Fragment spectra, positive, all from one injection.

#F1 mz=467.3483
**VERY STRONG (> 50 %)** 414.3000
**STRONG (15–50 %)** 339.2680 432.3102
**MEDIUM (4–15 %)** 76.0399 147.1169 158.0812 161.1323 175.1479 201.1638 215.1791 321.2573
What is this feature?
Formula C26H43NO5, ion [M+NH4]+. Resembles Glycoursodeoxycholic acid (O=C(CCC(C)C1CCC2C3C(O)CC4CC(O)CCC4(C)C3CCC12C)NCC(=O)O) but not peak for peak; possibly an isomer. Retention 364 s.
Peak formulas, by exact mass: 432.3102: C26H42NO4+ (loss of H2O + NH3); 414.3000: C26H40NO3+ (loss of 2 H2O + NH3); 339.2680: C24H35O+ (loss of C2H12N2O4); 321.2573: C24H33+ (loss of C2H14N2O5); 215.1791: C16H23+; 201.1638: C15H21+; 175.1479: C13H19+; 161.1323: C12H17+; 158.0812: C7H12NO3+; 147.1169: C11H15+; 76.0399: C2H6NO2+

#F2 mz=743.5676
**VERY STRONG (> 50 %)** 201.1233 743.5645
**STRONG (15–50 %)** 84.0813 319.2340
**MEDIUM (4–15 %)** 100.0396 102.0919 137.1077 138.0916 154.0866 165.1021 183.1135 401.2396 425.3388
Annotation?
Ion C38H75N6O8+, likely [M+H]+ of C38H74N6O8; structure open. Estimated probability 0.95. Retention 362 s.
Peak formulas, by exact mass: 743.5645: C38H75N6O8+ precursor; 425.3388: C24H45N2O4+; 401.2396: C18H33N4O6+; 319.2340: C14H31N4O4+; 201.1233: C9H17N2O3+; 183.1135: C9H15N2O2+; 165.1021: C9H13N2O+; 154.0866: C8H12NO2+; 138.0916: C8H12NO+; 137.1077: C8H13N2+; 102.0919: C5H12NO+; 100.0396: C4H6NO2+; 84.0813: C5H10N+
Chance of each structure for C38H74N6O8 [M+H]+: CC(C)CCCCCCCCCCCC(=O)N(O)CCCCCNC(=O)CCC(=O)N(O)CCCCCNC(=O)CCC(=O)N(O)CCCCCN, p=0.30; not listed, p=0.70

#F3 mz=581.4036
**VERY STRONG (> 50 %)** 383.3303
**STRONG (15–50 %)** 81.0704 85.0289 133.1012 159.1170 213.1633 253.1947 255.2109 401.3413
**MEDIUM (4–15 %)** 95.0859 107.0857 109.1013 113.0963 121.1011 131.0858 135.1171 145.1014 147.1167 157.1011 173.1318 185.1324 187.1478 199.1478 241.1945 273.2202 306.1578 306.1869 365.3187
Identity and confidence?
Ion formula C33H57O8+; adduct and structure open. Estimated probability 0.96. Retention 357 s.
Peak formulas, by exact mass: 401.3413: C27H45O2+ (loss of C6H12O6); 383.3303: C27H43O+ (loss of C6H14O7); 255.2109: C19H27+; 253.1947: C19H25+; 241.1945: C18H25+; 213.1633: C16H21+; 199.1478: C15H19+; 187.1478: C14H19+; 185.1324: C14H17+; 173.1318: C13H17+; 159.1170: C12H15+; 157.1011: C12H13+; 147.1167: C11H15+; 145.1014: C11H13+; 135.1171: C10H15+; 133.1012: C10H13+; 131.0858: C10H11+; 121.1011: C9H13+; 113.0963: C7H13O+; 109.1013: C8H13+; 107.0857: C8H11+; 95.0859: C7H11+; 85.0289: C4H5O2+; 81.0704: C6H9+

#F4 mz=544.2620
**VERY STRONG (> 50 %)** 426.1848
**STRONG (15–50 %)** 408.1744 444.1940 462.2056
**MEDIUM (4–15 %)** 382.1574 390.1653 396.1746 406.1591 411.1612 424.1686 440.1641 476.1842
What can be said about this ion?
No annotation. Retention 359 s.

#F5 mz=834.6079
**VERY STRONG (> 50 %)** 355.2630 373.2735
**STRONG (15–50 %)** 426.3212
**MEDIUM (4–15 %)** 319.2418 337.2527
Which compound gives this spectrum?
Ion formula C48H84NO10+; adduct and structure open. Estimated probability 0.95. Retention 360 s.
Peak formulas, by exact mass: 426.3212: C24H44NO5+; 373.2735: C24H37O3+; 355.2630: C24H35O2+; 337.2527: C24H33O+; 319.2418: C24H31+

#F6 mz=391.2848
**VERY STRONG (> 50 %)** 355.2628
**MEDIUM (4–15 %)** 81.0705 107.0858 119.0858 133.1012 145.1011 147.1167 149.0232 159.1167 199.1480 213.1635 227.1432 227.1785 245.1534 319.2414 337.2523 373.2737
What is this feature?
Putatively cholic acid (C24H40O5, [M+H-H2O]+): CC(CCC(=O)O)C1CCC2C3C(O)CC4CC(O)CCC4(C)C3CC(O)C12C The isomer 1,3,12-Trihydroxycholan-24-oic acid (CC(CCC(=O)O)C1CCC2C3CCC4CC(O)CC(O)C4(C)C3CC(O)C12C) fits about as well. Retention 359 s.
Peak formulas, by exact mass: 373.2737: C24H37O3+ (loss of H2O); 355.2628: C24H35O2+ (loss of 2 H2O); 337.2523: C24H33O+ (loss of 3 H2O); 319.2414: C24H31+ (loss of H8O4); 245.1534: C16H21O2+ (loss of C8H18O2); 213.1635: C16H21+ (loss of C8H18O4); 199.1480: C15H19+ (loss of C9H20O4); 159.1167: C12H15+; 149.0232: C8H5O3+; 147.1167: C11H15+; 145.1011: C11H13+; 133.1012: C10H13+; 119.0858: C9H11+; 107.0858: C8H11+; 81.0705: C6H9+

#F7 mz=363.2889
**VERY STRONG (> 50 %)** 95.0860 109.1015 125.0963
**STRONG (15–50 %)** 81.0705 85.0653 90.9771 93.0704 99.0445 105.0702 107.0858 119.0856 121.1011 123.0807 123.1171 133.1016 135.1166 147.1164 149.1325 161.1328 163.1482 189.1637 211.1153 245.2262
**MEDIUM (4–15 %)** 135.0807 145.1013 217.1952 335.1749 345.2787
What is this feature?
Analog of FA 20:3; mass difference +56.0262, +C3H4O. Likely C23H38O3, observed as [M+H]+. The link is tentative. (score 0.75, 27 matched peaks). Retention 366 s.
Peak formulas, by exact mass: 163.1482: C12H19+; 161.1328: C12H17+; 149.1325: C11H17+; 147.1164: C11H15+; 145.1013: C11H13+; 135.1166: C10H15+; 135.0807: C9H11O+; 133.1016: C10H13+; 125.0963: C8H13O+; 123.1171: C9H15+; 123.0807: C8H11O+; 121.1011: C9H13+; 119.0856: C9H11+; 109.1015: C8H13+; 107.0858: C8H11+; 105.0702: C8H9+; 95.0860: C7H11+; 93.0704: C7H9+; 85.0653: C5H9O+; 81.0705: C6H9+

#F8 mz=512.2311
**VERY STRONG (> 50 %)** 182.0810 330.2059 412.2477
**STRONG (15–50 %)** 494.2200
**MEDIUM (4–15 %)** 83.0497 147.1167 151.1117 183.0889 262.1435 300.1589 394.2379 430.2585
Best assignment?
Tentative composition C25H38NO8S+. Estimated probability 0.73. Retention 363 s.
Peak formulas, by exact mass: 494.2200: C25H36NO7S+ (loss of H2O); 430.2585: C25H36NO5+ (loss of H2O3S); 412.2477: C25H34NO4+ (loss of H4O4S); 330.2059: C20H28NO3+ (loss of C5H10O5S); 300.1589: C18H22NO3+; 262.1435: C15H20NO3+; 182.0810: C9H12NO3+; 151.1117: C10H15O+; 147.1167: C11H15+; 83.0497: C5H7O+

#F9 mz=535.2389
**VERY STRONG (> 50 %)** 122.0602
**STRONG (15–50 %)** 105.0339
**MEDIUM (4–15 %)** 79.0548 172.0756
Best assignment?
Unassigned. Retention 368 s.

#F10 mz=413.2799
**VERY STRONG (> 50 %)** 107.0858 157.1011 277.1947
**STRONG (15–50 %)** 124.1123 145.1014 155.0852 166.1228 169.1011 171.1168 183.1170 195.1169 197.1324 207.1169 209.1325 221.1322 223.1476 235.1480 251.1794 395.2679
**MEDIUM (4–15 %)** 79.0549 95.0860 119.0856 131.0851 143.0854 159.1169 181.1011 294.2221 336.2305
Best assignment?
Tentative composition C25H37N2O3+. Estimated probability 0.63. Retention 359 s.
Peak formulas, by exact mass: 395.2679: C25H35N2O2+ (loss of H2O); 294.2221: C21H28N+ (loss of C4H9NO3); 277.1947: C21H25+ (loss of C4H12N2O3); 251.1794: C19H23+ (loss of C6H14N2O3); 235.1480: C18H19+ (loss of C7H18N2O3); 223.1476: C17H19+ (loss of C8H18N2O3); 221.1322: C17H17+ (loss of C8H20N2O3); 209.1325: C16H17+; 207.1169: C16H15+; 197.1324: C15H17+; 195.1169: C15H15+; 183.1170: C14H15+; 181.1011: C14H13+; 171.1168: C13H15+; 169.1011: C13H13+; 166.1228: C10H16NO+; 159.1169: C12H15+; 157.1011: C12H13+; 155.0852: C12H11+; 145.1014: C11H13+; 143.0854: C11H11+; 131.0851: C10H11+; 124.1123: C8H14N+; 119.0856: C9H11+; 107.0858: C8H11+; 95.0860: C7H11+; 79.0549: C6H7+

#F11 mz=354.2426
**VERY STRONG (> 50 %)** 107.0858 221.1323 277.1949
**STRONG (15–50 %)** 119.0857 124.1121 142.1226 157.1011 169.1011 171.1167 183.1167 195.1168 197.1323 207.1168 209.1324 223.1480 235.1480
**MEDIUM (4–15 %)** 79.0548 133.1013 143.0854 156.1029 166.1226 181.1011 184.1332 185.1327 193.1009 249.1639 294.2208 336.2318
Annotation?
Ion formula C23H32NO2+; adduct and structure open. Estimated probability 1.00. Retention 368 s.
Peak formulas, by exact mass: 336.2318: C23H30NO+ (loss of H2O); 294.2208: C21H28N+ (loss of C2H4O2); 277.1949: C21H25+ (loss of C2H7NO2); 249.1639: C19H21+ (loss of C4H11NO2); 235.1480: C18H19+ (loss of C5H13NO2); 223.1480: C17H19+ (loss of C6H13NO2); 221.1323: C17H17+ (loss of C6H15NO2); 209.1324: C16H17+ (loss of C7H15NO2); 207.1168: C16H15+ (loss of C7H17NO2); 197.1323: C15H17+ (loss of C8H15NO2); 195.1168: C15H15+ (loss of C8H17NO2); 193.1009: C15H13+ (loss of C8H19NO2); 185.1327: C14H17+ (loss of C9H15NO2); 184.1332: C10H18NO2+ (loss of C13H14); 183.1167: C14H15+ (loss of C9H17NO2); 181.1011: C14H13+ (loss of C9H19NO2); 171.1167: C13H15+ (loss of C10H17NO2); 169.1011: C13H13+ (loss of C10H19NO2); 166.1226: C10H16NO+ (loss of C13H16O); 157.1011: C12H13+ (loss of C11H19NO2); 156.1029: C8H14NO2+ (loss of C15H18); 143.0854: C11H11+; 142.1226: C8H16NO+; 133.1013: C10H13+; 124.1121: C8H14N+; 119.0857: C9H11+; 107.0858: C8H11+; 79.0548: C6H7+

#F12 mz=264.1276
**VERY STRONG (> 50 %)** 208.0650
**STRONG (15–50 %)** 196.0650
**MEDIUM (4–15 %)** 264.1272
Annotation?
Ion C12H18N5S+, likely [M+H]+ of C12H17N5S; structure open. Likely class: Imidazopyrimidines. Estimated probability 0.99. Retention 361 s.
Peak formulas, by exact mass: 264.1272: C12H18N5S+ precursor; 208.0650: C8H10N5S+ (loss of C4H8); 196.0650: C7H10N5S+ (loss of C5H8)
Chance of each structure for C12H17N5S [M+H]+: CSc1nc(NCC=C(C)C)c2ncn(C)c2n1, p=0.50; CSc1nc(NCC=C(C)C)c2c(ncn2C)n1, p=0.09; CSc1nc(NCC=C(C)C)c2n[nH]c(C)c2n1, p=0.03; not listed, p=0.38

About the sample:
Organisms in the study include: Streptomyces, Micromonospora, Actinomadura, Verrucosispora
Acquired on: Q Exactive
Run details: medium: medium A1; method: Q Exactive, C18, positive mode; material: bacterial culture crude extract; strain: PTE-061; time: 7 days; extract: ethyl acetate
Study: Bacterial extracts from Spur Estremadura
